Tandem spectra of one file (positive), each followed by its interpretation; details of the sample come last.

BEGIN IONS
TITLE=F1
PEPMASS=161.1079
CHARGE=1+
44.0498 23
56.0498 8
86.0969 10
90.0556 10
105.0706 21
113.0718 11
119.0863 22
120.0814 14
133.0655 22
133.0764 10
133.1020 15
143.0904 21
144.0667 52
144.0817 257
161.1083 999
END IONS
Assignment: Assigned ions: 144.0817 C10H10N+, 120.0814 C8H10N+, 119.0863 C9H11+, 105.0706 C8H9+, 44.0498 C2H6N+. Ion C10H13N2+, likely [M+H]+ of C10H12N2; structure open. Confidence 0.94. CE 20.
Candidates for C10H12N2 [M+H]+, with the chance of each: Tryptamine, NCCc1c[nH]c2ccccc12 (0.40) | something else (0.60)

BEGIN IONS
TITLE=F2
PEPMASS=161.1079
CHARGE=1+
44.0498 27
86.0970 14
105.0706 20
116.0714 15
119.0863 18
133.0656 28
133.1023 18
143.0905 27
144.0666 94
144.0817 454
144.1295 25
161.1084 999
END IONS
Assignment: Ion C10H13N2+, likely [M+H]+ of C10H12N2; structure open. Confidence 0.93. CE 20.
Candidates for C10H12N2 [M+H]+, with the chance of each: Tryptamine, NCCc1c[nH]c2ccccc12 (0.39) | something else (0.61)

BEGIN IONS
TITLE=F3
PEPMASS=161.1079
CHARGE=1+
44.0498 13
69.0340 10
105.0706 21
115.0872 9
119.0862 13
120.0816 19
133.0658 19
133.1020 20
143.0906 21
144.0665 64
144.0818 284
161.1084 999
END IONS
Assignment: Fragment formulas: 144.0818 C10H10N+, 120.0816 C8H10N+, 119.0862 C9H11+, 105.0706 C8H9+, 44.0498 C2H6N+. Ion C10H13N2+, likely [M+H]+ of C10H12N2; structure open. Confidence 0.94. CE 20.
Candidates for C10H12N2 [M+H]+, with the chance of each: Tryptamine, NCCc1c[nH]c2ccccc12 (0.40) | something else (0.60)

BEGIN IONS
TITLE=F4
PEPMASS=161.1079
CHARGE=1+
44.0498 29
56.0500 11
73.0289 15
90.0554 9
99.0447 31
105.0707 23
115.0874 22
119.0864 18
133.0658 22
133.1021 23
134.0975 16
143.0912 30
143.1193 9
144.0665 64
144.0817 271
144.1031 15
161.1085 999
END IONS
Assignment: Fragment formulas: 144.0817 C10H10N+, 105.0707 C8H9+, 44.0498 C2H6N+. Ion C10H13N2+, likely [M+H]+ of C10H12N2; structure open. Confidence 0.94. CE 20.
Candidates for C10H12N2 [M+H]+, with the chance of each: Tryptamine, NCCc1c[nH]c2ccccc12 (0.40) | something else (0.60)

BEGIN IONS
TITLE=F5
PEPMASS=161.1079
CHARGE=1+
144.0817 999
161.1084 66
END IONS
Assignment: Ion C10H13N2+, likely [M+H]+ of C10H12N2; structure open. Confidence 0.97. CE 20.
Candidates for C10H12N2 [M+H]+, with the chance of each: Tryptamine, NCCc1c[nH]c2ccccc12 (0.15) | Anatabine, C1=CCC(c2cccnc2)NC1 (0.05) | something else (0.80)

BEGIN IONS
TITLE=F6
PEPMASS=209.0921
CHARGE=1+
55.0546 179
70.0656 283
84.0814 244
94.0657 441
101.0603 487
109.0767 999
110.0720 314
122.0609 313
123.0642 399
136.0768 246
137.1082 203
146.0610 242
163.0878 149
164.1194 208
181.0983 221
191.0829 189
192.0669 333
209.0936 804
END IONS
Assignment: Fragment formulas: 109.0767 C6H9N2+, 101.0603 C5H9O2+. Ion formula C10H13N2O3+; adduct and structure open. Confidence 0.92. CE 30.

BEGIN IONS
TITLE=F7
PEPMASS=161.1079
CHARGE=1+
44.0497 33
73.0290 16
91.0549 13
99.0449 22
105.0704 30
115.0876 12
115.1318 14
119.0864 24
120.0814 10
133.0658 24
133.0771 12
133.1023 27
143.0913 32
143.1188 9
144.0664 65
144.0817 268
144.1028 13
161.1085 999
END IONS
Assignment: Fragment formulas: 144.0817 C10H10N+, 133.0771 C8H9N2+, 119.0864 C9H11+, 105.0704 C8H9+, 91.0549 C7H7+, 44.0497 C2H6N+. Ion C10H13N2+, likely [M+H]+ of C10H12N2; structure open. Confidence 0.93. CE 20.
Candidates for C10H12N2 [M+H]+, with the chance of each: Tryptamine, NCCc1c[nH]c2ccccc12 (0.39) | something else (0.61)

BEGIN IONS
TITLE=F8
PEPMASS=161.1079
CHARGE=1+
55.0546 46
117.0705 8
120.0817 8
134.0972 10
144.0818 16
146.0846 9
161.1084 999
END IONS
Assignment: Fragments: 144.0818 C10H10N+, 134.0972 C9H12N+, 55.0546 C4H7+. Ion C10H13N2+, likely [M+H]+ of C10H12N2; structure open. Confidence 0.86. CE 20.

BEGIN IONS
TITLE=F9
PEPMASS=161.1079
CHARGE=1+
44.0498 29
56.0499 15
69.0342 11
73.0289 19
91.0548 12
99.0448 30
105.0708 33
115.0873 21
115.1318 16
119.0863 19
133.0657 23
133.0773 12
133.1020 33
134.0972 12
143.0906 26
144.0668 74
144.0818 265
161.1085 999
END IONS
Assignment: Peaks explained: 144.0818 C10H10N+, 119.0863 C9H11+, 105.0708 C8H9+, 44.0498 C2H6N+. Ion C10H13N2+, likely [M+H]+ of C10H12N2; structure open. Confidence 0.94. CE 20.
Candidates for C10H12N2 [M+H]+, with the chance of each: Tryptamine, NCCc1c[nH]c2ccccc12 (0.40) | something else (0.60)

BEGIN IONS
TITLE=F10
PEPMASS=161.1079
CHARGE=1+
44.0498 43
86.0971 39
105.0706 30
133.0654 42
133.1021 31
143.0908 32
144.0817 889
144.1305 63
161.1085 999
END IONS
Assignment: Peaks explained: 144.0817 C10H10N+, 44.0498 C2H6N+. Ion C10H13N2+, likely [M+H]+ of C10H12N2; structure open. Confidence 0.96. CE 20.
Candidates for C10H12N2 [M+H]+, with the chance of each: Tryptamine, NCCc1c[nH]c2ccccc12 (0.23) | something else (0.77)

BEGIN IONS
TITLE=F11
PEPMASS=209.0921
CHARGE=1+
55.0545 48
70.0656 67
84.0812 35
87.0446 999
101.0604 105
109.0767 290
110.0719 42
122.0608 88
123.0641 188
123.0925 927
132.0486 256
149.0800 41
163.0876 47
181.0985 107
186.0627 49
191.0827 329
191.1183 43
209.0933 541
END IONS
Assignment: Fragments: 191.0827 C10H11N2O2+, 181.0985 C9H13N2O2+, 123.0925 C7H11N2+, 109.0767 C6H9N2+, 101.0604 C5H9O2+, 87.0446 C4H7O2+. Ion formula C10H13N2O3+; adduct and structure open. Confidence 0.91. CE 30.

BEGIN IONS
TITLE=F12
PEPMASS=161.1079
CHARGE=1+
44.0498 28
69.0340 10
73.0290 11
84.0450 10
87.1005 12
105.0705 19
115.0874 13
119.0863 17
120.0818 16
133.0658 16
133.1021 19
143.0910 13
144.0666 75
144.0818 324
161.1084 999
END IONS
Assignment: Peaks explained: 144.0818 C10H10N+, 105.0705 C8H9+, 44.0498 C2H6N+. Ion C10H13N2+, likely [M+H]+ of C10H12N2; structure open. Confidence 0.94. CE 20.
Candidates for C10H12N2 [M+H]+, with the chance of each: Tryptamine, NCCc1c[nH]c2ccccc12 (0.40) | something else (0.60)

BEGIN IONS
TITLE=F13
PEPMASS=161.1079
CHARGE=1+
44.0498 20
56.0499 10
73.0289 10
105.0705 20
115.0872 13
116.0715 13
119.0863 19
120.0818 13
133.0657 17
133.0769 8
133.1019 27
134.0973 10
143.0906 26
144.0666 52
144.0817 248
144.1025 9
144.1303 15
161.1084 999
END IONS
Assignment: Main product ions: 144.0817 C10H10N+, 120.0818 C8H10N+, 119.0863 C9H11+, 105.0705 C8H9+, 56.0499 C3H6N+, 44.0498 C2H6N+. Ion C10H13N2+, likely [M+H]+ of C10H12N2; structure open. Confidence 0.94. CE 20.
Candidates for C10H12N2 [M+H]+, with the chance of each: Tryptamine, NCCc1c[nH]c2ccccc12 (0.40) | something else (0.60)

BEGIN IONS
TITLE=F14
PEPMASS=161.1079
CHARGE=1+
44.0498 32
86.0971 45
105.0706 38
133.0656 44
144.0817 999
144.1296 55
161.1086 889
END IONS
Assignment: Ion C10H13N2+, likely [M+H]+ of C10H12N2; structure open. Confidence 0.96. CE 20.
Candidates for C10H12N2 [M+H]+, with the chance of each: Tryptamine, NCCc1c[nH]c2ccccc12 (0.23) | something else (0.77)

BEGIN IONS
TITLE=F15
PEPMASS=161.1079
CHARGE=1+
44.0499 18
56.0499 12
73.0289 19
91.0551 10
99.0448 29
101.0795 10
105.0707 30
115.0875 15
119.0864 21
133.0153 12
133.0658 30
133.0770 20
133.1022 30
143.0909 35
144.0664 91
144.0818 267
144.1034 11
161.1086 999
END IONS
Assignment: Fragments: 144.0818 C10H10N+, 119.0864 C9H11+, 105.0707 C8H9+. Ion C10H13N2+, likely [M+H]+ of C10H12N2; structure open. Confidence 0.94. CE 20.
Candidates for C10H12N2 [M+H]+, with the chance of each: Tryptamine, NCCc1c[nH]c2ccccc12 (0.40) | something else (0.60)

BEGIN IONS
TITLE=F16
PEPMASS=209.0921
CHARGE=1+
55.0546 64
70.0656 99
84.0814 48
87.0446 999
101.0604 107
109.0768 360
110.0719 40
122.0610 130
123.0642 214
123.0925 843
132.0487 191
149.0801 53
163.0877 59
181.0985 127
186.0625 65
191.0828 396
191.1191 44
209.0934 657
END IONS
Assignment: Main product ions: 191.0828 C10H11N2O2+, 123.0925 C7H11N2+, 87.0446 C4H7O2+. Ion formula C10H13N2O3+; adduct and structure open. Confidence 0.92. CE 30.

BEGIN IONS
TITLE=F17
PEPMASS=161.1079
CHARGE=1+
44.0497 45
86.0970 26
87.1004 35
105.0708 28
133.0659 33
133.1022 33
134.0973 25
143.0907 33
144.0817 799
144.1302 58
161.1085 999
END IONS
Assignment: Fragment formulas: 144.0817 C10H10N+, 44.0497 C2H6N+. Ion C10H13N2+, likely [M+H]+ of C10H12N2; structure open. Confidence 0.95. CE 20.
Candidates for C10H12N2 [M+H]+, with the chance of each: Tryptamine, NCCc1c[nH]c2ccccc12 (0.23) | something else (0.77)

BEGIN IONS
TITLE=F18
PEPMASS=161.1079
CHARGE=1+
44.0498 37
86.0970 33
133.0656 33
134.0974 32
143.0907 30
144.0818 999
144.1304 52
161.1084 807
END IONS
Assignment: Ion C10H13N2+, likely [M+H]+ of C10H12N2; structure open. Confidence 0.96. CE 20.
Candidates for C10H12N2 [M+H]+, with the chance of each: Tryptamine, NCCc1c[nH]c2ccccc12 (0.23) | something else (0.77)

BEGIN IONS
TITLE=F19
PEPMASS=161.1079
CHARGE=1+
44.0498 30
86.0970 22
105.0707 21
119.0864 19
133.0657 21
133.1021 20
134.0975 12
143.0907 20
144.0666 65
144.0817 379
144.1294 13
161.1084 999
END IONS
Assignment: Assigned ions: 144.0817 C10H10N+, 44.0498 C2H6N+. Ion C10H13N2+, likely [M+H]+ of C10H12N2; structure open. Confidence 0.93. CE 20.
Candidates for C10H12N2 [M+H]+, with the chance of each: Tryptamine, NCCc1c[nH]c2ccccc12 (0.40) | something else (0.60)

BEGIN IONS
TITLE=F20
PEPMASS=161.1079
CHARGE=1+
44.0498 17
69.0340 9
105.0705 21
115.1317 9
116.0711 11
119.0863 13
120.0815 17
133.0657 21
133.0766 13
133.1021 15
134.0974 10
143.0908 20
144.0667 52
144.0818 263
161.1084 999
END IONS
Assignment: Ion C10H13N2+, likely [M+H]+ of C10H12N2; structure open. Confidence 0.93. CE 20.
Candidates for C10H12N2 [M+H]+, with the chance of each: Tryptamine, NCCc1c[nH]c2ccccc12 (0.39) | something else (0.61)

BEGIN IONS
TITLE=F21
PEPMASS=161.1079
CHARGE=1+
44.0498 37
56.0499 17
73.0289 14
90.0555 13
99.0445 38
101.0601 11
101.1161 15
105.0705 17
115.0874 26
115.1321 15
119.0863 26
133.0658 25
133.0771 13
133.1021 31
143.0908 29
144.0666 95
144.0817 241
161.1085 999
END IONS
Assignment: Fragment formulas: 144.0817 C10H10N+, 119.0863 C9H11+, 105.0705 C8H9+, 44.0498 C2H6N+. Ion C10H13N2+, likely [M+H]+ of C10H12N2; structure open. Confidence 0.93. CE 20.
Candidates for C10H12N2 [M+H]+, with the chance of each: Tryptamine, NCCc1c[nH]c2ccccc12 (0.39) | something else (0.61)

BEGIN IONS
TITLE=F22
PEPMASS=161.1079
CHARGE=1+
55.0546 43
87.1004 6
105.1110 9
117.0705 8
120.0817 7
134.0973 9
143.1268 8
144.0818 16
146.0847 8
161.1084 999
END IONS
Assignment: Peaks explained: 144.0818 C10H10N+, 55.0546 C4H7+. Ion C10H13N2+, likely [M+H]+ of C10H12N2; structure open. Confidence 0.84. CE 20.

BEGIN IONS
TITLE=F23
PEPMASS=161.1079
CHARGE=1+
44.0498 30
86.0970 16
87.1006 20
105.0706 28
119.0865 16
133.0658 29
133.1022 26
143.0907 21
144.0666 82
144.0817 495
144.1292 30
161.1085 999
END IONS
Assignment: Peaks explained: 144.0817 C10H10N+, 105.0706 C8H9+, 44.0498 C2H6N+. Ion C10H13N2+, likely [M+H]+ of C10H12N2; structure open. Confidence 0.93. CE 20.
Candidates for C10H12N2 [M+H]+, with the chance of each: Tryptamine, NCCc1c[nH]c2ccccc12 (0.39) | something else (0.61)

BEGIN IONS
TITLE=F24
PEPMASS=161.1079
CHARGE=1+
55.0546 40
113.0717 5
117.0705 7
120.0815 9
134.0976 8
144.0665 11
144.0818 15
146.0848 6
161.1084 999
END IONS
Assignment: Ion C10H13N2+, likely [M+H]+ of C10H12N2; structure open. Confidence 0.87. CE 20.

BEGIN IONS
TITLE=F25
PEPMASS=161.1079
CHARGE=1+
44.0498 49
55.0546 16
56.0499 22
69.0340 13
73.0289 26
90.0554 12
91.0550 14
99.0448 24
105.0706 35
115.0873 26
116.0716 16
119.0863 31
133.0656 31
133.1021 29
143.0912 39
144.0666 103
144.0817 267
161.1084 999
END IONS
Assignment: Assigned ions: 144.0817 C10H10N+, 119.0863 C9H11+, 105.0706 C8H9+, 56.0499 C3H6N+, 55.0546 C4H7+, 44.0498 C2H6N+. Ion C10H13N2+, likely [M+H]+ of C10H12N2; structure open. Confidence 0.93. CE 20.
Candidates for C10H12N2 [M+H]+, with the chance of each: Tryptamine, NCCc1c[nH]c2ccccc12 (0.39) | something else (0.61)

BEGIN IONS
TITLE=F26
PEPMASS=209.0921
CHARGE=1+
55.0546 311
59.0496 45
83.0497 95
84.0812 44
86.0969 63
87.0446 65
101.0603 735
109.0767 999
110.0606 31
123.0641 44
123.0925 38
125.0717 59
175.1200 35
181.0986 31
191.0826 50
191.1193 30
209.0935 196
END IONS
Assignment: Fragment formulas: 109.0767 C6H9N2+, 101.0603 C5H9O2+. Ion C10H13N2O3+, likely [M+H]+ of C10H12N2O3; structure open. Confidence 0.82. CE 30.

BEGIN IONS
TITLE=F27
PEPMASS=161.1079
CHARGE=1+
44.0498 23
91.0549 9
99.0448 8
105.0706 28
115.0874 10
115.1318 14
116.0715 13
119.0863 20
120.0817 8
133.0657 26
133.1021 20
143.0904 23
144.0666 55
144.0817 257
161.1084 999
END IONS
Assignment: Main product ions: 144.0817 C10H10N+, 105.0706 C8H9+, 44.0498 C2H6N+. Ion C10H13N2+, likely [M+H]+ of C10H12N2; structure open. Confidence 0.94. CE 20.
Candidates for C10H12N2 [M+H]+, with the chance of each: Tryptamine, NCCc1c[nH]c2ccccc12 (0.40) | something else (0.60)

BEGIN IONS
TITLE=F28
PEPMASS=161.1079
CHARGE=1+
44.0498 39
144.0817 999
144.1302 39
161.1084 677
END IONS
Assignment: Ion C10H13N2+, likely [M+H]+ of C10H12N2; structure open. Confidence 0.96. CE 20.
Candidates for C10H12N2 [M+H]+, with the chance of each: Tryptamine, NCCc1c[nH]c2ccccc12 (0.23) | something else (0.77)

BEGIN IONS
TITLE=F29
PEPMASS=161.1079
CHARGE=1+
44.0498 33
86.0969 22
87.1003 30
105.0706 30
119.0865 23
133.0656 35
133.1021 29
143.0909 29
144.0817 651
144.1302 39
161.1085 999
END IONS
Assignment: Assigned ions: 144.0817 C10H10N+, 105.0706 C8H9+, 44.0498 C2H6N+. Ion C10H13N2+, likely [M+H]+ of C10H12N2; structure open. Confidence 0.96. CE 20.
Candidates for C10H12N2 [M+H]+, with the chance of each: Tryptamine, NCCc1c[nH]c2ccccc12 (0.23) | something else (0.77)

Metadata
Acquired on: Thermo Orbitrap Exploris 480
Clinical group: healthy control
Extract: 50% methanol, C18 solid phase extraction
Material: feces
Sample: sample source: Fecal sample; chromatography: Reversed phase; CORTECS UPLC T3 (50 x 2.1mm, 1.6um); condition: Control
Project: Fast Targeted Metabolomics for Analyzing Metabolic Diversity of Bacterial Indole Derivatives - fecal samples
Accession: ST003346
